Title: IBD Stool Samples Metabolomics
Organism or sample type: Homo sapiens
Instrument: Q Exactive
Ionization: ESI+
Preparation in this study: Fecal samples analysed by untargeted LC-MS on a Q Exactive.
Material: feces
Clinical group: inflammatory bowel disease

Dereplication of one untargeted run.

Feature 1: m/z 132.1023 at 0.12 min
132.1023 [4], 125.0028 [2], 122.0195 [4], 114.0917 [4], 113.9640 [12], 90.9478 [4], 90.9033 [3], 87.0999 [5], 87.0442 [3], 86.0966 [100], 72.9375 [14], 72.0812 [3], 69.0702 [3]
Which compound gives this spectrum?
Ion C6H14NO2+, likely [M+H]+ of C6H13NO2; structure open. Likely class: Carboxylic acids and derivatives.
Peaks:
  132.1023 = C6H14NO2+ (precursor)
  86.0966 = C5H12N+
Structure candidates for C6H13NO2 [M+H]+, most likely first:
  Leucine, CC(C)CC(N)C(=O)O: 0.29
  Isoleucine, CCC(C)C(N)C(=O)O: 0.12
  Norleucine, CCCCC(N)C(=O)O: 0.05
  not listed: 0.54

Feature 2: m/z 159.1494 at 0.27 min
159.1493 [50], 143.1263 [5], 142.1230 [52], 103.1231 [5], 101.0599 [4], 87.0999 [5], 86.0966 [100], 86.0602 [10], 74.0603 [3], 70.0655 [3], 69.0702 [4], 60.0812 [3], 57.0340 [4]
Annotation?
[M+H]+, C8H18N2O, CCC(=O)NCCCCCN, C3:0 Cadaverine [level 2].
Peaks:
  159.1493 = C8H19N2O+ (precursor)
  142.1230 = C8H16NO+
  103.1231 = C5H15N2+ (*NCCCCCN)
  86.0966 = C5H12N+ (*CCCCCN)
  86.0602 = C4H8NO+ (*CNC(=O)CC)
  74.0603 = C3H8NO+
  69.0702 = C5H9+
  60.0812 = C3H10N+
  57.0340 = C3H5O+

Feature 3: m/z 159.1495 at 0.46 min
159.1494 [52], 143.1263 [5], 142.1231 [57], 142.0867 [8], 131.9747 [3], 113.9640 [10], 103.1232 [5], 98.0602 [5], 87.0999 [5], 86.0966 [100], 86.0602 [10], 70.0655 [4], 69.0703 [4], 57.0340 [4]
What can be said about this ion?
Putatively C3:0 Cadaverine (C8H18N2O, [M+H]+): CCC(=O)NCCCCCN.
Peaks:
  159.1494 = C8H19N2O+ (precursor)
  142.1231 = C8H16NO+
  103.1232 = C5H15N2+ (*NCCCCCN)
  86.0966 = C5H12N+ (*CCCCCN)
  86.0602 = C4H8NO+ (*CNC(=O)CC)
  69.0703 = C5H9+
  57.0340 = C3H5O+

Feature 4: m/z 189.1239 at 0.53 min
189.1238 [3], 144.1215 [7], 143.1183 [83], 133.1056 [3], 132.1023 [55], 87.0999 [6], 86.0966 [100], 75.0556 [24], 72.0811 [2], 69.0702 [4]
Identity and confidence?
Ion C8H17N2O3+, likely [M+H]+ of C8H16N2O3; structure open. Likely class: Carboxylic acids and derivatives.
Peaks:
  189.1238 = C8H17N2O3+ (precursor)
  143.1183 = C7H15N2O+
  132.1023 = C6H14NO2+
  86.0966 = C5H12N+
  75.0556 = C2H7N2O+
  69.0702 = C5H9+
Structure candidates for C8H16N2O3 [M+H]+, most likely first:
  Gly-Ile, CCC(C)C(NC(=O)CN)C(=O)O: 0.15
  Gly-Leu, CC(C)CC(NC(=O)CN)C(=O)O: 0.12
  not listed: 0.73

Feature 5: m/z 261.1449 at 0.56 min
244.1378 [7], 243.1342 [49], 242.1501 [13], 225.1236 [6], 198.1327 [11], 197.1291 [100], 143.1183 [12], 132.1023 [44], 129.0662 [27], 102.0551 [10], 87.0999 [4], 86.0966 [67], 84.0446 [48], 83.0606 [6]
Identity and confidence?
Ion C11H21N2O5+, likely [M+H]+ of C11H20N2O5; structure open. Likely class: Carboxylic acids and derivatives.
Peaks:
  243.1342 = C11H19N2O4+
  225.1236 = C11H17N2O3+
  197.1291 = C10H17N2O2+
  143.1183 = C7H15N2O+
  132.1023 = C6H14NO2+
  129.0662 = C5H9N2O2+
  102.0551 = C4H8NO2+
  86.0966 = C5H12N+
  84.0446 = C4H6NO+
  83.0606 = C4H7N2+
Structure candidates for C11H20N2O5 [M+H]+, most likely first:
  glutamylisoleucine, CCC(C)C(NC(=O)C(N)CCC(=O)O)C(=O)O: 0.43
  Glu-Leu, CC(C)CC(NC(=O)C(N)CCC(=O)O)C(=O)O: 0.03
  gamma-Glu-Ile, CCC(C)C(NC(=O)CCC(N)C(=O)O)C(=O)O: 0.03
  not listed: 0.51

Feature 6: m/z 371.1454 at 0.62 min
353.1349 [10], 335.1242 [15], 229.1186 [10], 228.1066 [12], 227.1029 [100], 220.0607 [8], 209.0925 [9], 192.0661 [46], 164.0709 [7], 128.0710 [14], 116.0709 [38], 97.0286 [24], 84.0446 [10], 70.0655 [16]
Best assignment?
Ion formula C16H23N2O8+; adduct and structure open. Likely class: Carboxylic acids and derivatives.
Peaks:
  353.1349 = C16H21N2O7+
  335.1242 = C16H19N2O6+
  229.1186 = C10H17N2O4+
  227.1029 = C10H15N2O4+
  220.0607 = C11H10NO4+
  209.0925 = C10H13N2O3+
  192.0661 = C10H10NO3+
  164.0709 = C9H10NO2+
  128.0710 = C6H10NO2+
  116.0709 = C5H10NO2+
  97.0286 = C5H5O2+
  84.0446 = C4H6NO+
  70.0655 = C4H8N+

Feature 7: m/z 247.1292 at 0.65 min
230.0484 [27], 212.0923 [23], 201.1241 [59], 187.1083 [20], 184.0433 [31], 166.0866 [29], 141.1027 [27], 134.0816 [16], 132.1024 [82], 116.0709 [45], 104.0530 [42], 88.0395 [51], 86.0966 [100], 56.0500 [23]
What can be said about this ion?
aspartylleucine, C10H18N2O5, [M+H]+, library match (level 2). SMILES CC(C)CC(NC(=O)C(N)CC(=O)O)C(=O)O A positional isomer or stereoisomer could give the same spectrum. (Organic acids and derivatives / Carboxylic acids and derivatives).
Peaks:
  212.0923 = C10H14NO4+
  201.1241 = C9H17N2O3+
  187.1083 = C8H15N2O3+
  166.0866 = C9H12NO2+
  141.1027 = C7H13N2O+
  132.1024 = C6H14NO2+
  116.0709 = C5H10NO2+
  88.0395 = C3H6NO2+
  86.0966 = C5H12N+
  56.0500 = C3H6N+

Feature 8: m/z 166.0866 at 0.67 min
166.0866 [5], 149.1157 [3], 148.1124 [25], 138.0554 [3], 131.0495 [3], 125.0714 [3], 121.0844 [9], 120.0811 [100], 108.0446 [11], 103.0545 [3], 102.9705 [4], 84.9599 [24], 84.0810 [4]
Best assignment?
Ion formula C9H12NO2+; adduct and structure open.
Peaks:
  166.0866 = C9H12NO2+ (precursor)
  120.0811 = C8H10N+
  108.0446 = C6H6NO+

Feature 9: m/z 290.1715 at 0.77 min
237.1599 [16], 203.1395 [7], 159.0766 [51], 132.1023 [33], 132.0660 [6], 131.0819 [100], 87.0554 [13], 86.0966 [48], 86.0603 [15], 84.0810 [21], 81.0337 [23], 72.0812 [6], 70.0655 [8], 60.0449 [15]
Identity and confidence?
Ion C12H24N3O5+, likely [M+H]+ of C12H23N3O5; structure open. Likely class: Carboxylic acids and derivatives.
Peaks:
  203.1395 = C9H19N2O3+
  159.0766 = C6H11N2O3+
  132.1023 = C6H14NO2+
  132.0660 = C5H10NO3+
  131.0819 = C5H11N2O2+
  87.0554 = C3H7N2O+
  86.0966 = C5H12N+
  86.0603 = C4H8NO+
  84.0810 = C5H10N+
  81.0337 = C5H5O+
  72.0812 = C4H10N+
  70.0655 = C4H8N+
  60.0449 = C2H6NO+
Structure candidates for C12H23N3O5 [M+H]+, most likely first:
  Gly-Thr-Leu, CC(C)CC(NC(=O)C(NC(=O)CN)C(C)O)C(=O)O: 0.14
  Gly-Thr-Ile, CCC(C)C(NC(=O)C(NC(=O)CN)C(C)O)C(=O)O: 0.03
  not listed: 0.83

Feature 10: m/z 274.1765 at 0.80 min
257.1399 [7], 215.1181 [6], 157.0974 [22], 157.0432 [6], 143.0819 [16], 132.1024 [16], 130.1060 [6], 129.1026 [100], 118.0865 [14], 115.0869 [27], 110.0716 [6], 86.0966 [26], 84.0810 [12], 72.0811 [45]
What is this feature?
Ion C12H24N3O4+, likely [M+H]+ of C12H23N3O4; structure open.
Peaks:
  157.0974 = C7H13N2O2+
  143.0819 = C6H11N2O2+
  132.1024 = C6H14NO2+
  129.1026 = C6H13N2O+
  118.0865 = C5H12NO2+
  115.0869 = C5H11N2O+
  110.0716 = C5H8N3+
  86.0966 = C5H12N+
  84.0810 = C5H10N+
  72.0811 = C4H10N+
Structure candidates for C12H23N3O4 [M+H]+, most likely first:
  Gly-Val-Val, CC(C)C(NC(=O)C(NC(=O)CN)C(C)C)C(=O)O: 0.06
  Ala-Ala-Ile, CCC(C)C(NC(=O)C(C)NC(=O)C(C)N)C(=O)O: 0.04
  not listed: 0.90

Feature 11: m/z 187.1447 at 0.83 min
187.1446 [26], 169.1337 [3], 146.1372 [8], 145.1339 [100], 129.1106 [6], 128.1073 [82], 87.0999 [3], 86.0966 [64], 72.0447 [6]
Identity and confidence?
[M+H]+, C9H18N2O2, CC(=O)NCCCCCNC(C)=O, N-(5-acetamidopentyl)acetamide [level 2]. (Organic acids and derivatives / Carboxylic acids and derivatives).
Peaks:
  187.1446 = C9H19N2O2+ (precursor)
  169.1337 = C9H17N2O+
  145.1339 = C7H17N2O+
  128.1073 = C7H14NO+ (*CCCCCNC(C)=O)
  86.0966 = C5H12N+
  72.0447 = C3H6NO+

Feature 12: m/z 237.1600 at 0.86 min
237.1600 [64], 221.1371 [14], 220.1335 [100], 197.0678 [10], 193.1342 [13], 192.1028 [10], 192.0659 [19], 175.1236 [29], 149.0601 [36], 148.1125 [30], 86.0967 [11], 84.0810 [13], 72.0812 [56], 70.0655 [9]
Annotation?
Ion C13H21N2O2+, likely [M+H]+ of C13H20N2O2; structure open.
Peaks:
  237.1600 = C13H21N2O2+ (precursor)
  220.1335 = C13H18NO2+
  193.1342 = C11H17N2O+
  192.1028 = C11H14NO2+
  175.1236 = C11H15N2+
  149.0601 = C9H9O2+
  148.1125 = C10H14N+
  86.0967 = C5H12N+
  84.0810 = C5H10N+
  72.0812 = C4H10N+
  70.0655 = C4H8N+
Structure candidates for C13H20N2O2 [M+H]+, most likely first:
  N-(4-aminobutyl)-3-(4-hydroxyphenyl)propanimidic acid, NCCCCNC(=O)CCc1ccc(O)cc1: 0.07
  N-(4-aminobutyl)-3-(2-hydroxyphenyl)propanamide, NCCCCNC(=O)CCc1ccccc1O: 0.06
  NCCCCNC(=O)CCc1cccc(O)c1 (in silico): 0.03
  not listed: 0.84

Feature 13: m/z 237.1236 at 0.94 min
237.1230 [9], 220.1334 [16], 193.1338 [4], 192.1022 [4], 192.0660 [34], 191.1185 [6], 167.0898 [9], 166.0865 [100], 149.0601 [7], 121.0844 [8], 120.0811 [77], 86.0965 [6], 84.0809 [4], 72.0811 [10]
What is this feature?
Ion formula C12H17N2O3+; adduct and structure open. Likely class: Carboxylic acids and derivatives.
Peaks:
  237.1230 = C12H17N2O3+ (precursor)
  193.1338 = C11H17N2O+
  192.1022 = C11H14NO2+
  192.0660 = C10H10NO3+
  191.1185 = C11H15N2O+
  166.0865 = C9H12NO2+
  149.0601 = C9H9O2+
  120.0811 = C8H10N+
  86.0965 = C5H12N+
  72.0811 = C4H10N+
Structure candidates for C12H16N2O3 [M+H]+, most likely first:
  Ala-phe, CC(N)C(=O)NC(Cc1ccccc1)C(=O)O: 0.29
  2-(ethylcarbamoylamino)-3-phenylpropanoic acid, CCNC(=O)NC(Cc1ccccc1)C(=O)O: 0.08
  beta-Ala-Phe, NCCC(=O)NC(Cc1ccccc1)C(=O)O: 0.03
  not listed: 0.60

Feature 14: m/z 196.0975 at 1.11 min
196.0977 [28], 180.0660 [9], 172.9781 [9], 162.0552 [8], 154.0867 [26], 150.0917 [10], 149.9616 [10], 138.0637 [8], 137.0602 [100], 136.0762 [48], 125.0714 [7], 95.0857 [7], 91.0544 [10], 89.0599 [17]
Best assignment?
[M+H]+ of C10H13NO3: N-Acetyldopamine, CC(=O)NCCc1ccc(O)c(O)c1. Likely class: Phenols.
Peaks:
  196.0977 = C10H14NO3+ (precursor)
  180.0660 = C9H10NO3+
  162.0552 = C9H8NO2+
  154.0867 = C8H12NO2+
  150.0917 = C9H12NO+
  137.0602 = C8H9O2+ (*CCc1ccc(O)c(O)c1)
  136.0762 = C8H10NO+
  95.0857 = C7H11+
  91.0544 = C7H7+ benzyl/tropylium
  89.0599 = C4H9O2+
Structure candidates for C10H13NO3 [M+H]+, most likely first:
  N-Acetyldopamine, CC(=O)NCCc1ccc(O)c(O)c1: 0.93
  not listed: 0.07

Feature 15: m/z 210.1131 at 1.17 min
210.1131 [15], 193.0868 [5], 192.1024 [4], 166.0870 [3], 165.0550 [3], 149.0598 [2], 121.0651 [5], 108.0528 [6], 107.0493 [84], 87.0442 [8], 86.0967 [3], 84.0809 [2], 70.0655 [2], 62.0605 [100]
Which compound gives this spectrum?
Ion C11H16NO3+, likely [M+H]+ of C11H15NO3; structure open.
Peaks:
  210.1131 = C11H16NO3+ (precursor)
  193.0868 = C11H13O3+
  192.1024 = C11H14NO2+
  121.0651 = C8H9O+
  107.0493 = C7H7O+
  87.0442 = C4H7O2+
  62.0605 = C2H8NO+
Structure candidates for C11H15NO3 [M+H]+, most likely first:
  N-(2-hydroxyethyl)-3-(4-hydroxyphenyl)propanamide, O=C(CCc1ccc(O)cc1)NCCO: 0.28
  NCCOC(=O)CCc1ccc(O)cc1 (in silico): 0.11
  not listed: 0.61

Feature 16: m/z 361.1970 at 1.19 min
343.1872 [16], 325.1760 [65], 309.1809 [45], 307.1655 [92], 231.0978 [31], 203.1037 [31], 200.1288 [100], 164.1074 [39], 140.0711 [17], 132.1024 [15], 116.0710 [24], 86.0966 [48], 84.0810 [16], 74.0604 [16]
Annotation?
Ion C16H29N2O7+, likely [M+H]+ of C16H28N2O7; structure open.
Peaks:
  343.1872 = C16H27N2O6+
  325.1760 = C16H25N2O5+
  307.1655 = C16H23N2O4+
  231.0978 = C9H15N2O5+
  203.1037 = C8H15N2O4+
  200.1288 = C10H18NO3+
  164.1074 = C10H14NO+
  140.0711 = C7H10NO2+
  132.1024 = C6H14NO2+
  116.0710 = C5H10NO2+
  86.0966 = C5H12N+
  84.0810 = C5H10N+
  74.0604 = C3H8NO+

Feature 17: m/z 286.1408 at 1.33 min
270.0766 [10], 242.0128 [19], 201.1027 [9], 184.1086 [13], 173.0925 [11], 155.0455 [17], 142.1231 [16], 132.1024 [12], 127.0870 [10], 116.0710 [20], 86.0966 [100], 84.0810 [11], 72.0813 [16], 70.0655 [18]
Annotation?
Ion formula C12H20N3O5+; adduct and structure open.
Peaks:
  184.1086 = C8H14N3O2+
  173.0925 = C7H13N2O3+
  155.0455 = C6H7N2O3+
  142.1231 = C8H16NO+
  132.1024 = C6H14NO2+
  127.0870 = C6H11N2O+
  116.0710 = C5H10NO2+
  86.0966 = C5H12N+
  84.0810 = C5H10N+
  72.0813 = C4H10N+
  70.0655 = C4H8N+

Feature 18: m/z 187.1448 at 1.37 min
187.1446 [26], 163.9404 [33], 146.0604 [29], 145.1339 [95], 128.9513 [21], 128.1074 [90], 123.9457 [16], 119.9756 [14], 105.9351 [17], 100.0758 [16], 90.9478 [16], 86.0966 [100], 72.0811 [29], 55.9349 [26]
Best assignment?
[M+H]+ of C9H18N2O2: N-(5-acetamidopentyl)acetamide, CC(=O)NCCCCCNC(C)=O. Likely class: Carboxylic acids and derivatives.
Peaks:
  187.1446 = C9H19N2O2+ (precursor)
  145.1339 = C7H17N2O+
  128.1074 = C7H14NO+ (*CCCCCNC(C)=O)
  100.0758 = C5H10NO+ (*CCCNC(C)=O)
  86.0966 = C5H12N+
  72.0811 = C4H10N+
Structure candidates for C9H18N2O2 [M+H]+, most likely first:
  N-(5-acetamidopentyl)acetamide, CC(=O)NCCCCCNC(C)=O: 0.92
  not listed: 0.08

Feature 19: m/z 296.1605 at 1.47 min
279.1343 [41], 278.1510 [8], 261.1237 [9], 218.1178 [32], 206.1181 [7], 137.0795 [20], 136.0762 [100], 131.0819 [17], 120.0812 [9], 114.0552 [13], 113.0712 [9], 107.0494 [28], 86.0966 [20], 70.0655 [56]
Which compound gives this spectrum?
Ion formula C14H22N3O4+; adduct and structure open.
Peaks:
  279.1343 = C14H19N2O4+
  278.1510 = C14H20N3O3+
  261.1237 = C14H17N2O3+
  218.1178 = C13H16NO2+
  206.1181 = C12H16NO2+
  136.0762 = C8H10NO+
  131.0819 = C5H11N2O2+
  120.0812 = C8H10N+
  114.0552 = C5H8NO2+
  113.0712 = C5H9N2O+
  107.0494 = C7H7O+
  86.0966 = C5H12N+
  70.0655 = C4H8N+

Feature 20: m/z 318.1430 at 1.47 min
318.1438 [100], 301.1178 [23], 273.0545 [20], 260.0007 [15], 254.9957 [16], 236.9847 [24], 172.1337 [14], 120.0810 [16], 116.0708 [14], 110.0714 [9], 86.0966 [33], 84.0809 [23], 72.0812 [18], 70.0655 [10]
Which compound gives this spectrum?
Ion formula C14H21N3NaO4+; adduct and structure open. This ion alone may not settle the call.
Peaks:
  318.1438 = C14H21N3NaO4+ (precursor)
  172.1337 = C9H18NO2+
  120.0810 = C8H10N+
  116.0708 = C5H10NO2+
  110.0714 = C5H8N3+
  86.0966 = C5H12N+
  84.0809 = C5H10N+
  72.0812 = C4H10N+
  70.0655 = C4H8N+

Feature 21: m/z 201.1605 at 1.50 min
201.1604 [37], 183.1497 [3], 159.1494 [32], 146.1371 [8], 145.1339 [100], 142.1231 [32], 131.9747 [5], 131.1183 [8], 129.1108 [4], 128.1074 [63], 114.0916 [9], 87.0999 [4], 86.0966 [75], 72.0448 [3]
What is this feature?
[M+H]+ of C10H20N2O2; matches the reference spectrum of CCC(=O)NCCCCCNC(C)=O.
Peaks:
  201.1604 = C10H21N2O2+ (precursor)
  183.1497 = C10H19N2O+
  159.1494 = C8H19N2O+
  145.1339 = C7H17N2O+ (*NCCCCCNC(C)=O)
  142.1231 = C8H16NO+ (*CCCCCNC(=O)CC)
  131.1183 = C6H15N2O+
  128.1074 = C7H14NO+
  114.0916 = C6H12NO+
  86.0966 = C5H12N+
  72.0448 = C3H6NO+

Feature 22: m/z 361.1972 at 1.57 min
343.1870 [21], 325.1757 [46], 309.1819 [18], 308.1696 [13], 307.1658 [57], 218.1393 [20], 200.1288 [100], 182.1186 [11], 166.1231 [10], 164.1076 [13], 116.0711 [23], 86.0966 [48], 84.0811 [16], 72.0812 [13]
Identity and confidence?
Ion C16H29N2O7+, likely [M+H]+ of C16H28N2O7; structure open. Likely class: Carboxylic acids and derivatives.
Peaks:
  343.1870 = C16H27N2O6+
  325.1757 = C16H25N2O5+
  307.1658 = C16H23N2O4+
  218.1393 = C10H20NO4+
  200.1288 = C10H18NO3+
  182.1186 = C10H16NO2+
  166.1231 = C10H16NO+
  164.1076 = C10H14NO+
  116.0711 = C5H10NO2+
  86.0966 = C5H12N+
  84.0811 = C5H10N+
  72.0812 = C4H10N+

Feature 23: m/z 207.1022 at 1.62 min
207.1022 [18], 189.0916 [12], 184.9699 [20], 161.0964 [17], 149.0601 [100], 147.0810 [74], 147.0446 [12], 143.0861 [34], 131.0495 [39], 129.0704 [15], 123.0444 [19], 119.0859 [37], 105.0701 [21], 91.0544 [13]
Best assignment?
Ion formula C12H15O3+; adduct and structure open.
Peaks:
  207.1022 = C12H15O3+ (precursor)
  189.0916 = C12H13O2+
  161.0964 = C11H13O+
  149.0601 = C9H9O2+
  147.0810 = C10H11O+
  147.0446 = C9H7O2+
  143.0861 = C11H11+
  131.0495 = C9H7O+
  129.0704 = C10H9+
  123.0444 = C7H7O2+
  119.0859 = C9H11+
  105.0701 = C8H9+
  91.0544 = C7H7+

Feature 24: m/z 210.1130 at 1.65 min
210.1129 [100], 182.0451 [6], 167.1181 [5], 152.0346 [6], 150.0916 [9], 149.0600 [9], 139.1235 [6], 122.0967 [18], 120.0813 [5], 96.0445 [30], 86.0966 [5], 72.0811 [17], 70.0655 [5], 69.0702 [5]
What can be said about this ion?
Ion formula C11H16NO3+; adduct and structure open.
Peaks:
  210.1129 = C11H16NO3+ (precursor)
  152.0346 = C7H6NO3+
  150.0916 = C9H12NO+
  149.0600 = C9H9O2+
  122.0967 = C8H12N+
  120.0813 = C8H10N+
  96.0445 = C5H6NO+
  86.0966 = C5H12N+
  72.0811 = C4H10N+
  70.0655 = C4H8N+
  69.0702 = C5H9+

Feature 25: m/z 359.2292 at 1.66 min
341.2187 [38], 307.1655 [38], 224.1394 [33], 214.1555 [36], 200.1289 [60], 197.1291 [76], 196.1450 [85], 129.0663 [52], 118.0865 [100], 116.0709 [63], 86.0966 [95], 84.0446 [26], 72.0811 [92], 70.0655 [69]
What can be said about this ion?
Ion C16H31N4O5+, likely [M+H]+ of C16H30N4O5; structure open.
Peaks:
  341.2187 = C16H29N4O4+
  224.1394 = C11H18N3O2+
  214.1555 = C10H20N3O2+
  200.1289 = C10H18NO3+
  197.1291 = C10H17N2O2+
  196.1450 = C10H18N3O+
  129.0663 = C5H9N2O2+
  118.0865 = C5H12NO2+
  116.0709 = C5H10NO2+
  86.0966 = C5H12N+
  84.0446 = C4H6NO+
  72.0811 = C4H10N+
  70.0655 = C4H8N+
Structure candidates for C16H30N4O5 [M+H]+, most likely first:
  Gln-Leu-Val, CC(C)CC(NC(=O)C(N)CCC(N)=O)C(=O)NC(C(=O)O)C(C)C: 0.12
  Gln-Ile-Val, CCC(C)C(NC(=O)C(N)CCC(N)=O)C(=O)NC(C(=O)O)C(C)C: 0.08
  not listed: 0.80

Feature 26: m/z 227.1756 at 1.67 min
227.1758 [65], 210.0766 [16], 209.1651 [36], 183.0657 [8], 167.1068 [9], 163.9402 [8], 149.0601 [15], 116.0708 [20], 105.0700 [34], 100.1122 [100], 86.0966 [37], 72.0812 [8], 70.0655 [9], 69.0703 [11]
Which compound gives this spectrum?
Tentative composition C12H23N2O2+.
Peaks:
  227.1758 = C12H23N2O2+ (precursor)
  209.1651 = C12H21N2O+
  167.1068 = C10H15O2+
  116.0708 = C5H10NO2+
  105.0700 = C8H9+
  100.1122 = C6H14N+
  86.0966 = C5H12N+
  72.0812 = C4H10N+
  70.0655 = C4H8N+
  69.0703 = C5H9+

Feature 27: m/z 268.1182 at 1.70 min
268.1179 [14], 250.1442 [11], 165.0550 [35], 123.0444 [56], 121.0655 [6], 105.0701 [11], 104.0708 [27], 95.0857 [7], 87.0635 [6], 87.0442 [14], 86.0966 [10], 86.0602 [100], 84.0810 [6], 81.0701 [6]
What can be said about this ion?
Ion C13H18NO5+, likely [M+H]+ of C13H17NO5; structure open. Likely class: Carboxylic acids and derivatives.
Peaks:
  268.1179 = C13H18NO5+ (precursor)
  165.0550 = C9H9O3+
  123.0444 = C7H7O2+
  121.0655 = C8H9O+
  105.0701 = C8H9+
  104.0708 = C4H10NO2+
  95.0857 = C7H11+
  87.0442 = C4H7O2+
  86.0966 = C5H12N+
  86.0602 = C4H8NO+
  84.0810 = C5H10N+
  81.0701 = C6H9+
Structure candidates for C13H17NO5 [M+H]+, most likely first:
  O=C(O)CCCNC(=O)CCc1ccc(O)c(O)c1 (in silico): 0.22
  not listed: 0.78

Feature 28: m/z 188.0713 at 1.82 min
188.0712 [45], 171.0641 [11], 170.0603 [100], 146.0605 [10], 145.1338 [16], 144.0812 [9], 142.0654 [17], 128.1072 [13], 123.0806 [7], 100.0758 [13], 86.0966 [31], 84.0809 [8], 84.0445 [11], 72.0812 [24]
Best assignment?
Ion formula C11H10NO2+; adduct and structure open.
Peaks:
  188.0712 = C11H10NO2+ (precursor)
  170.0603 = C11H8NO+
  146.0605 = C9H8NO+
  144.0812 = C10H10N+
  142.0654 = C10H8N+
  84.0445 = C4H6NO+

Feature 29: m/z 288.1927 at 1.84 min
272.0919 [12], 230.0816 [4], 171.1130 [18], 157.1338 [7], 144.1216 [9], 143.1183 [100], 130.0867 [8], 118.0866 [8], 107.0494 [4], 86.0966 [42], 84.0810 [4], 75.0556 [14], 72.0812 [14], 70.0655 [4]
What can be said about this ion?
Ion C13H26N3O4+, likely [M+H]+ of C13H25N3O4; structure open.
Peaks:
  171.1130 = C8H15N2O2+
  157.1338 = C8H17N2O+
  143.1183 = C7H15N2O+
  130.0867 = C6H12NO2+
  118.0866 = C5H12NO2+
  86.0966 = C5H12N+
  84.0810 = C5H10N+
  75.0556 = C2H7N2O+
  72.0812 = C4H10N+

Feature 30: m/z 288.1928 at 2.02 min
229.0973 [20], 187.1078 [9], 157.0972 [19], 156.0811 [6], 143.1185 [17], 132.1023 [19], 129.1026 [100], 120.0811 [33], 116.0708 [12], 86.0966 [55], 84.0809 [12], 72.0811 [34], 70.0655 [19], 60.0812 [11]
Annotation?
Ion C13H26N3O4+, likely [M+H]+ of C13H25N3O4; structure open.
Peaks:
  187.1078 = C8H15N2O3+
  157.0972 = C7H13N2O2+
  156.0811 = C11H10N+
  143.1185 = C7H15N2O+
  132.1023 = C6H14NO2+
  129.1026 = C6H13N2O+
  120.0811 = C8H10N+
  116.0708 = C5H10NO2+
  86.0966 = C5H12N+
  84.0809 = C5H10N+
  72.0811 = C4H10N+
  70.0655 = C4H8N+
  60.0812 = C3H10N+
Structure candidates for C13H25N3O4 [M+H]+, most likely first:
  Gly-Ile-Val, CCC(C)C(NC(=O)CN)C(=O)NC(C(=O)O)C(C)C: 0.07
  Gly-Val-Ile, CCC(C)C(NC(=O)C(NC(=O)CN)C(C)C)C(=O)O: 0.06
  not listed: 0.87

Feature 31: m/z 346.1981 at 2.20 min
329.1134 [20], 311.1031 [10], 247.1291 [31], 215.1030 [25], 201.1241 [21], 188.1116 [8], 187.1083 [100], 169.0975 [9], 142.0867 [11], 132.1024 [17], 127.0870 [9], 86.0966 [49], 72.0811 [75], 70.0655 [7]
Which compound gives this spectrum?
Ion C15H28N3O6+, likely [M+H]+ of C15H27N3O6; structure open. Likely class: Polypeptides.
Peaks:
  247.1291 = C10H19N2O5+
  215.1030 = C9H15N2O4+
  201.1241 = C9H17N2O3+
  187.1083 = C8H15N2O3+
  169.0975 = C8H13N2O2+
  142.0867 = C7H12NO2+
  132.1024 = C6H14NO2+
  127.0870 = C6H11N2O+
  86.0966 = C5H12N+
  72.0811 = C4H10N+
  70.0655 = C4H8N+
Structure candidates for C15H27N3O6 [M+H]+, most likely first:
  Val-Asp-Ile, CCC(C)C(NC(=O)C(CC(=O)O)NC(=O)C(N)C(C)C)C(=O)O: 0.09
  Val-Asp-Leu, CC(C)CC(NC(=O)C(CC(=O)O)NC(=O)C(N)C(C)C)C(=O)O: 0.07
  not listed: 0.84

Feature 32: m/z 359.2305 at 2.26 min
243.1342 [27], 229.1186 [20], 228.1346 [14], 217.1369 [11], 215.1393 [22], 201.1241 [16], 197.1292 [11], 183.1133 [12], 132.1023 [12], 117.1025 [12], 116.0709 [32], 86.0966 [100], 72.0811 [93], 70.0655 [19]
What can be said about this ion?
Ion C16H31N4O5+, likely [M+H]+ of C16H30N4O5; structure open.
Peaks:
  243.1342 = C11H19N2O4+
  229.1186 = C10H17N2O4+
  228.1346 = C10H18N3O3+
  215.1393 = C10H19N2O3+
  201.1241 = C9H17N2O3+
  197.1292 = C10H17N2O2+
  183.1133 = C9H15N2O2+
  132.1023 = C6H14NO2+
  117.1025 = C5H13N2O+
  116.0709 = C5H10NO2+
  86.0966 = C5H12N+
  72.0811 = C4H10N+
  70.0655 = C4H8N+

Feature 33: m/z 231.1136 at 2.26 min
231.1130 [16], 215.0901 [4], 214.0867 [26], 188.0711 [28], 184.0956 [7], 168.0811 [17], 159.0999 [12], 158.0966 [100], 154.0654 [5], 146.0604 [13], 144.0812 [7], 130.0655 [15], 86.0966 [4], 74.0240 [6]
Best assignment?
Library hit: Tetrahydroharman-3-carboxylic acid; C13H14N2O2; [M+H]+; CC1NC(C(=O)O)Cc2c1[nH]c1ccccc21. (Harmala alkaloids).
Peaks:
  231.1130 = C13H15N2O2+ (precursor)
  214.0867 = C13H12NO2+
  188.0711 = C11H10NO2+
  168.0811 = C12H10N+
  158.0966 = C11H12N+
  154.0654 = C11H8N+
  146.0604 = C9H8NO+
  144.0812 = C10H10N+
  130.0655 = C9H8N+ indolylmethyl (quinolinium)
  74.0240 = C2H4NO2+
